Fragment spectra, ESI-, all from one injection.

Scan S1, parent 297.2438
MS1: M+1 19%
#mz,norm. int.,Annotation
297.2439,100,C18H33O3- precursor
279.2326,11,C18H31O2- (H2O lost)
253.2567,2,
171.1019,2,C9H15O3- (C9H18 lost)
157.0856,3,
141.0910,4,C8H13O2- (C10H20O lost)
Interpretation: Likely formula C18H34O3 ([M-H]-, ion C18H33O3-). Class: Fatty Acyls. Retention 2.3 min. Energy setting: 32.5.
Possible structures for C18H34O3 [M-H]- (probability): 12-Oxooctadecanoic acid, CCCCCCC(=O)CCCCCCCCCCC(=O)O: 5%; FA 18:1+1O, CCCCCCCCC1OC1CCCCCCCC(=O)O: 5%; 10-Oxooctadecanoic acid, CCCCCCCCC(=O)CCCCCCCCC(=O)O: 4%; not listed: 86%

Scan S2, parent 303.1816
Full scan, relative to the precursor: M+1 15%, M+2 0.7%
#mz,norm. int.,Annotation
303.1825,12,C15H27O6- precursor
229.1441,100,C12H21O4- (C3H6O2 lost)
211.1337,85,C12H19O3- (C3H8O3 lost)
167.1432,40,C11H19O- (C4H8O5 lost)
51.9557,8,
Interpretation: Composition C15H27O6-; not identified further. Retention 2.3 min. Energy setting: 32.5.

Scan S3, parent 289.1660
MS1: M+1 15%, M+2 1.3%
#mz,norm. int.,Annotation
289.1668,13,C14H25O6- precursor
215.1281,100,C11H19O4- (C3H6O2 lost)
197.1178,66,C11H17O3- (C3H8O3 lost)
153.1272,28,
Interpretation: Composition C14H25O6-; not identified further. Retention 2.3 min. Energy setting: 32.5.

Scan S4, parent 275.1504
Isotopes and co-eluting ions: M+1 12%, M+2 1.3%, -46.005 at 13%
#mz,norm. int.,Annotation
201.1131,100,C10H17O4- (C3H6O2 lost)
183.1020,42,C10H15O3- (C3H8O3 lost)
139.1117,37,
125.8335,13,
78.9737,15,
Interpretation: Composition C13H23O6-; not identified further. Retention 2.3 min. Energy setting: 32.5.

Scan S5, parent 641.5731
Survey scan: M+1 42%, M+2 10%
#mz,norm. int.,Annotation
600.3250,2,
492.2142,2,
447.3755,2,
434.2898,2,
394.8871,2,
296.9380,2,
283.2643,100,C18H35O2-
255.2325,2,
80.0150,2,
Interpretation: Composition C39H77O6-; not identified further. Retention 2.9 min. Energy setting: 32.5.

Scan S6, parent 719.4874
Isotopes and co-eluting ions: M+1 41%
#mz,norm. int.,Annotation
719.4941,9,C38H72O10P- precursor
281.2480,44,C18H33O2-
255.2328,19,C16H31O2-
253.2176,17,C16H29O2-
227.2012,100,C14H27O2-
152.9946,13,
131.8449,4,
92.1007,15,
78.9577,7,
Interpretation: [M-H]- of PG 32:1, C38H73O10P (rule-based lipid annotation). Retention 2.9 min. Energy setting: 32.5.

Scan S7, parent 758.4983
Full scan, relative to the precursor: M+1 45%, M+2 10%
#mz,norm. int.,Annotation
713.0623,10,
417.2408,25,C21H38O6P-
295.9190,10,
281.2492,100,C18H33O2-
279.2328,18,C18H31O2-
255.2330,24,C16H31O2-
253.2175,30,C16H29O2-
152.9951,65,C3H6O5P-
92.1031,11,
78.9576,34,
Interpretation: Likely formula C40H74NO10P ([M-H]-, ion C40H73NO10P-). Class: Glycerophospholipids. Retention 2.9 min. Energy setting: 32.5.

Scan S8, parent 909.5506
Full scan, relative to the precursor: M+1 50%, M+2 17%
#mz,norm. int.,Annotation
909.5532,51,C49H82O13P- precursor
644.2971,22,C31H49O12P-•
618.3147,19,
329.2496,25,
281.2487,100,C18H33O2-
241.0114,82,C6H10O8P-
152.9947,46,C3H6O5P-
92.0998,78,
80.0035,17,
78.9575,27,
Interpretation: [M-H]- of PI 18:1_22:5, C49H83O13P (rule-based lipid annotation). Chain lengths come from the fragments; sn-positions and double-bond positions are open. Retention 2.9 min. Energy setting: 32.5.

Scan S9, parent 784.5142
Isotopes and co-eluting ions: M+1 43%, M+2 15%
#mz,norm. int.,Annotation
608.8721,16,
281.2483,100,C18H33O2-
279.2328,61,C18H31O2-
238.0362,17,C10H8NO6-
152.9949,88,C3H6O5P-
92.0996,79,
84.9721,16,
79.8932,14,
78.9577,26,
Interpretation: Likely formula C42H76NO10P ([M-H]-, ion C42H75NO10P-). Class: Glycerophospholipids. Retention 2.9 min. Energy setting: 32.5.

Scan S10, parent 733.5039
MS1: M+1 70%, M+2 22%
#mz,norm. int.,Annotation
733.5034,12,C39H74O10P- precursor
646.4510,11,
281.2482,34,C18H33O2-
255.2328,49,C16H31O2-
245.9671,11,
241.2168,100,C15H29O2-
152.9947,24,C3H6O5P-
92.1036,13,
92.0976,21,
78.9575,15,
Interpretation: Level 3: PG 15:0_18:1 | C39H75O10P | [M-H]-. Retention 3.0 min. Energy setting: 32.5.

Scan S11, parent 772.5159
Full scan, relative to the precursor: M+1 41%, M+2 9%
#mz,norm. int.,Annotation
417.2410,27,C21H38O6P-
282.2524,26,
281.2488,100,C18H33O2-
280.2364,24,
279.2330,44,C18H31O2-
269.2481,45,C17H33O2-
267.2325,32,C17H31O2-
152.9951,77,C3H6O5P-
78.9573,29,
61.9870,18,
Interpretation: Composition C41H75NO10P-; not identified further. Class: Glycerophospholipids. Retention 3.0 min. Energy setting: 32.5.

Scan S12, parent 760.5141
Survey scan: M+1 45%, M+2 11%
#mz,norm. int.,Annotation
673.4777,12,
417.2436,18,C28H33O3-
391.2246,20,C19H36O6P-
283.2645,51,C18H35O2-
281.2490,100,C18H33O2-
255.2328,100,C16H31O2-
253.2163,23,C16H29O2-
152.9948,100,C3H6O5P-
92.0993,17,
78.9576,61,
Interpretation: Head-group and chain ions give phosphatidylserine: PS 16:0_18:1, C40H76NO10P, [M-H]-. Double-bond positions are not determined. Retention 3.0 min. Energy setting: 32.5.

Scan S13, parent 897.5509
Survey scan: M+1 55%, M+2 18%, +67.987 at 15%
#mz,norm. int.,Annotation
832.1046,36,
613.6532,40,
303.2334,60,C20H31O2-
295.2643,99,C19H35O2-
277.7504,35,
269.2500,35,
241.0116,100,C6H10O8P-
152.9946,35,
96.1085,38,
78.9576,77,
Interpretation: PI 19:1_20:4, C48H83O13P, [M-H]-; phosphatidylinositol by its class-specific fragments. Retention 3.0 min. Energy setting: 32.5.

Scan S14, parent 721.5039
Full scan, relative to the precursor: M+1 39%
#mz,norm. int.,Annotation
721.4933,5,C38H74O10P- precursor
347.3351,4,
295.1778,4,
283.2621,5,
255.8543,4,
255.2330,100,C16H31O2-
227.2021,7,C14H27O2-
186.8522,4,
152.9949,15,C3H6O5P-
96.0052,4,
Interpretation: [M-H]- of PG 16:0_16:0, C38H75O10P (rule-based lipid annotation). The spectrum gives chain length, not branching or attachment site. Retention 3.0 min. Energy setting: 32.5.

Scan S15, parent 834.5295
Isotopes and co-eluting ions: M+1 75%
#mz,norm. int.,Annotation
747.5098,4,
437.2682,10,C28H37O4-
419.2575,20,
327.2322,7,C22H31O2-
283.2648,100,C18H35O2-
281.2482,3,
165.8463,3,
152.9949,55,C3H6O5P-
96.9683,6,
78.9577,27,
Interpretation: Likely formula C46H78NO10P ([M-H]-, ion C46H77NO10P-). Class: Glycerophospholipids. Retention 3.0 min. Energy setting: 32.5.

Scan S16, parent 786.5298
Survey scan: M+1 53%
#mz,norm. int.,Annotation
699.5101,6,
437.2659,6,C21H42O7P-
419.2563,17,C21H40O6P-
417.2406,12,C21H38O6P-
283.2646,95,C18H35O2-
281.2490,100,C18H33O2-
279.2330,37,C18H31O2-
152.9949,73,C3H6O5P-
92.1004,21,
78.9576,56,
Interpretation: Likely formula C42H78NO10P ([M-H]-, ion C42H77NO10P-). Class: Glycerophospholipids. Retention 3.1 min. Energy setting: 32.5.

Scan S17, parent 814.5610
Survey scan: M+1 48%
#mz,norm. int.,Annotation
740.5216,6,C41H75NO8P- (C3H6O2 lost)
309.2805,10,C20H37O2-
279.2330,100,C18H31O2-
255.2357,5,
253.2173,83,C16H29O2-
168.0426,4,
152.9951,10,C3H6O5P-
92.0984,5,
78.9576,11,
59.0125,16,
Interpretation: Fragments are those of a phosphatidylcholine. Mass fits PC 16:1_18:2, C42H78NO8P, as [M+CH3COO]-. Double-bond positions are not determined. Retention 3.1 min. Energy setting: 32.5.

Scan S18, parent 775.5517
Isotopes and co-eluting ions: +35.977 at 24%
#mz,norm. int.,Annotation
775.5546,10,C42H80O10P- precursor
388.4646,6,
283.2642,100,C18H35O2-
282.7626,6,
282.2516,8,
281.2490,77,C18H33O2-
273.8162,6,
152.9949,17,C3H6O5P-
132.0389,6,
78.9575,13,
Interpretation: Level 3: PG 18:0_18:1 | C42H81O10P | [M-H]-. Double-bond positions are not determined. Retention 3.1 min. Energy setting: 32.5.

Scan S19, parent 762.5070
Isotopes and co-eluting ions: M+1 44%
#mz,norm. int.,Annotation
688.5477,55,
327.2335,41,C22H31O2-
283.2425,18,C21H31-
255.2329,94,C16H31O2-
253.2180,23,C16H29O2-
168.0421,70,C4H11NO4P-
140.0104,16,C6H4O4-•
78.9576,100,
61.9869,48,
59.0125,26,
Interpretation: PE 16:0_22:6, C43H74NO8P, [M-H]-; phosphatidylethanolamine by its class-specific fragments. Double-bond positions are not determined. Retention 3.2 min. Energy setting: 32.5.

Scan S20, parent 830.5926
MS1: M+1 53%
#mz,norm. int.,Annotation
756.5569,8,
281.2488,100,C18H33O2-
279.2328,16,C18H31O2-
269.2486,8,C17H33O2-
267.2330,98,C17H31O2-
253.2171,11,C16H29O2-
224.0690,6,C7H15NO5P-
168.0419,6,
78.9576,9,
59.0125,13,
Interpretation: Lipid: PC 17:1_18:1 (C43H82NO8P, [M+CH3COO]-). Chain lengths come from the fragments; sn-positions and double-bond positions are open. Retention 3.2 min. Energy setting: 32.5.

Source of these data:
Organism: Homo sapiens
MS platform: Thermo Q Exactive Orbitrap
Preparation in this study: Frozen cell pellets extracted with cold methanol (2 million cells/mL), vortexed 30 min at 4 C, centrifuged. Reversed-phase C18 UHPLC on Q Exactive Orbitrap, positive and negative ion modes, full MS 125-1500 m/z plus top 10 MS2.
Run details: extract: methanol; method: negative ion mode, C18 reversed phase; material: melanoma cells; strain: A375; chromatography: Reversed phase; Phenomenex Kinetex C18 (30 x 2.1mm,1.7 um)
Data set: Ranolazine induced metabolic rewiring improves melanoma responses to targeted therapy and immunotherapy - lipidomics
